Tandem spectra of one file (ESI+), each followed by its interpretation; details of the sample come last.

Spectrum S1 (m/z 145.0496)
53.039 5 "C4H5+ (C2H4O4 lost)" / 71.050 48 "C4H7O+ (C2H2O3 lost)" / 81.034 14 "C5H5O+ (CH2O2 + H2O lost)" / 99.045 100 "C5H7O2+ (CH2O2 lost)" / 100.112 7 / 100.968 5 / 122.020 11 / 127.039 16 "C6H7O3+ (H2O lost)" / 145.050 10 "precursor"
Composition C6H9O4+; not identified further. Estimated probability 1.00. Retention time: 1.4 min.

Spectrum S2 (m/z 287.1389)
182.084 4 / 206.082 4 "C11H12NO3+ (C5H7N lost)" / 208.099 7 / 209.107 12 "C14H13N2+ (C2H6O3 lost)" / 251.119 21 "C16H15N2O+ (2 H2O lost)" / 269.128 100 "C16H17N2O2+ (H2O lost)" / 287.139 21 "precursor"
C16H19N2O3+; most likely C16H18N2O3 as [M+H]+. No structure assigned. Likely class: Harmala alkaloids. Estimated probability 0.99. Retention time: 1.4 min.
Ranked candidates for C16H18N2O3 [M+H]+: OCC(O)C(O)CCc1nccc2c1[nH]c1ccccc12 (in silico) (0.11); other (0.89)

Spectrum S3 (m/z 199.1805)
70.066 2 / 72.045 6 "C3H6NO+" / 74.097 100 "C4H12N+" / 83.086 5 "C6H11+" / 89.936 3 / 95.050 20 "C6H7O+" / 100.076 33 "C5H10NO+ (C6H13N lost)" / 135.080 4 / 181.076 27 / 193.948 4 / 194.943 13 / 199.180 27 "precursor"
C11H23N2O+; most likely C11H22N2O as [M+H]+. No structure assigned. Likely class: Organic carbonic acids and derivatives. Estimated probability 0.95. Retention time: 1.4 min.
Ranked candidates for C11H22N2O [M+H]+: 3-cyclohexyl-1,1-diethylurea, CCN(CC)C(=O)NC1CCCCC1 (0.27); other (0.73)

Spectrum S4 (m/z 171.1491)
55.055 11 "C4H7+" / 72.045 91 "C3H6NO+ (C6H13N lost)" / 83.086 24 "C6H11+ (C3H8N2O lost)" / 89.071 100 "C3H9N2O+ (C6H10 lost)" / 100.112 7 "C6H14N+ (C3H5NO lost)" / 142.146 3 / 148.977 2 / 171.149 86 "precursor"
C9H19N2O+; most likely C9H18N2O as [M+H]+. No structure assigned. Estimated probability 0.90. Retention time: 1.5 min.
Ranked candidates for C9H18N2O [M+H]+: 3-Cyclohexyl-1,1-dimethylurea, CN(C)C(=O)NC1CCCCC1 (0.28); other (0.72)

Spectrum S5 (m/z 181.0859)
55.018 3 / 55.055 14 "C4H7+" / 67.055 3 / 69.034 8 "C4H5O+" / 70.066 3 / 71.050 4 "C4H7O+" / 79.055 9 "C6H7+" / 81.071 3 / 83.050 4 / 91.055 7 "C7H7+ (C3H6O3 lost)" / 93.070 16 "C7H9+ (C3H4O3 lost)" / 95.049 20 "C6H7O+ (C4H6O2 lost)" / 97.065 9 "C6H9O+ (C4H4O2 lost)" / 97.071 3 / 99.044 9 "C5H7O2+ (C5H6O lost)" / 101.024 3 / 105.070 4 / 107.049 5 "C7H7O+ (C3H6O2 lost)" / 107.086 37 "C8H11+ (C2H2O3 lost)" / 115.970 8 / 117.070 9 "C9H9+ (CH2O2 + H2O lost)" / 121.065 6 "C8H9O+ (C2H4O2 lost)" / 125.060 36 "C7H9O2+ (C3H4O lost)" / 135.081 100 "C9H11O+ (CH2O2 lost)" / 137.096 4 "C9H13O+ (CO2 lost)" / 138.986 9 / 163.075 18 "C10H11O2+ (H2O lost)" / 181.086 44 "precursor"
Composition C10H13O3+; not identified further. Estimated probability 1.00. Retention time: 1.4 min.

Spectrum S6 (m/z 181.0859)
55.055 12 "C4H7+" / 67.055 2 / 69.034 8 "C4H5O+" / 71.050 4 / 79.055 11 "C6H7+" / 83.049 4 / 91.055 8 "C7H7+ (C3H6O3 lost)" / 93.070 14 "C7H9+ (C3H4O3 lost)" / 95.050 24 "C6H7O+ (C4H6O2 lost)" / 97.065 7 "C6H9O+ (C4H4O2 lost)" / 99.044 11 "C5H7O2+ (C5H6O lost)" / 105.070 3 / 107.050 6 "C7H7O+ (C3H6O2 lost)" / 107.086 35 "C8H11+ (C2H2O3 lost)" / 108.057 3 / 109.065 3 / 115.970 4 / 117.070 9 "C9H9+ (CH2O2 + H2O lost)" / 121.065 5 "C8H9O+ (C2H4O2 lost)" / 123.044 2 / 125.060 31 "C7H9O2+ (C3H4O lost)" / 135.081 100 "C9H11O+ (CH2O2 lost)" / 136.088 3 / 137.096 4 / 138.986 7 / 139.075 3 / 163.075 13 "C10H11O2+ (H2O lost)" / 181.086 47 "precursor"
Composition C10H13O3+; not identified further. Estimated probability 1.00. Retention time: 1.5 min.

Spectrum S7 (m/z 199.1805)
71.050 2 / 72.045 5 "C3H6NO+" / 74.097 100 "C4H12N+" / 83.086 4 "C6H11+" / 95.050 41 "C6H7O+" / 99.044 3 / 100.076 28 "C5H10NO+ (C6H13N lost)" / 111.080 3 / 135.080 3 / 181.075 12 / 193.947 3 / 194.943 12 / 199.181 24 "precursor"
C11H23N2O+; most likely C11H22N2O as [M+H]+. No structure assigned. Likely class: Organic carbonic acids and derivatives. Estimated probability 0.94. Retention time: 1.5 min.
Ranked candidates for C11H22N2O [M+H]+: 3-cyclohexyl-1,1-diethylurea, CCN(CC)C(=O)NC1CCCCC1 (0.27); other (0.73)

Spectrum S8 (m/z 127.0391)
53.039 8 "C4H5+ (C2H2O3 lost)" / 55.018 7 "C3H3O+ (C3H4O2 lost)" / 71.050 7 "C4H7O+ (C2O2 lost)" / 79.055 3 / 80.946 6 / 81.034 34 "C5H5O+ (CH2O2 lost)" / 81.071 17 / 86.097 3 / 99.044 8 "C5H7O2+ (CO lost)" / 109.029 63 "C6H5O2+ (H2O lost)" / 109.065 4 / 116.966 20 / 127.039 100 "precursor"
Composition C6H7O3+; not identified further. Estimated probability 1.00. Retention time: 1.5 min.

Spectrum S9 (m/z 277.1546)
86.097 26 "C5H12N+" / 107.049 36 "C7H7O+" / 114.091 8 / 120.080 10 / 136.076 100 "C8H10NO+" / 171.113 16 "C8H15N2O2+" / 204.138 13 "C13H18NO+ (C2H3NO2 lost)" / 231.112 7 / 240.726 6 / 266.732 5 / 277.154 12 "precursor"
Neutral formula C15H20N2O3 ([M+H]+); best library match Cyclo(Tyr-Leu), SMILES CC(C)CC1NC(=O)C(Cc2ccc(O)cc2)NC1=O. A positional isomer or stereoisomer could give the same spectrum. Class: Carboxylic acids and derivatives. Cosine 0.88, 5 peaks. Retention time: 1.5 min.

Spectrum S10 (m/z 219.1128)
72.045 5 "C3H6NO+" / 86.061 3 / 87.064 2 / 91.055 3 / 120.081 100 "C8H10N+ (C4H5NO2 lost)" / 128.058 3 / 146.097 14 "C10H12N+ (C2H3NO2 lost)" / 174.091 5 "C11H12NO+ (CH3NO lost)" / 191.118 7 "C11H15N2O+ (CO lost)" / 194.943 4 / 201.139 2 / 219.113 10 "precursor"
Composition C12H15N2O2+; not identified further. Likely class: Carboxylic acids and derivatives. Estimated probability 1.00. Retention time: 1.5 min.
Ranked candidates for C12H14N2O2 [M+H]+: Cyclo(L-Phe-Ala), CC1NC(=O)C(Cc2ccccc2)NC1=O (0.46); other (0.54)

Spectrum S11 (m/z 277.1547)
86.097 27 "C5H12N+" / 107.049 33 "C7H7O+" / 136.076 100 "C8H10NO+" / 171.113 18 "C8H15N2O2+" / 204.139 14 / 232.133 5 "C14H18NO2+ (CH3NO lost)" / 249.159 11 / 268.217 4 / 277.155 12 "precursor"
[M+H]+, C15H20N2O3, CC(C)CC1NC(=O)C(Cc2ccc(O)cc2)NC1=O, Cyclo(Tyr-Leu) [level 2] No standard was run, so an isomer is possible. Compound class: Organic acids and derivatives > Carboxylic acids and derivatives. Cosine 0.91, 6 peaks. Retention time: 1.4 min.

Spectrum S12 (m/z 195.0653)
55.935 7 / 144.960 7 / 149.060 89 "C9H9O2+ (CH2O2 lost)" / 177.055 100 "C10H9O3+ (H2O lost)" / 195.065 77 "precursor"
C10H11O4+; most likely C10H10O4 as [M+H]+. No structure assigned. Estimated probability 0.92. Retention time: 1.5 min.

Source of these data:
Listed for the study as a whole: Botrytis cinerea, Bacillus subtilis
MS platform: Q Exactive HF
Preparation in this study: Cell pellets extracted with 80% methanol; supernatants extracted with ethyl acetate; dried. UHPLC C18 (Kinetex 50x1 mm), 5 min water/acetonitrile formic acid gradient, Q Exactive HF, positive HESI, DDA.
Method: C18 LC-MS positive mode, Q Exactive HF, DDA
Study: Botrytis-Bacillus - Interaction
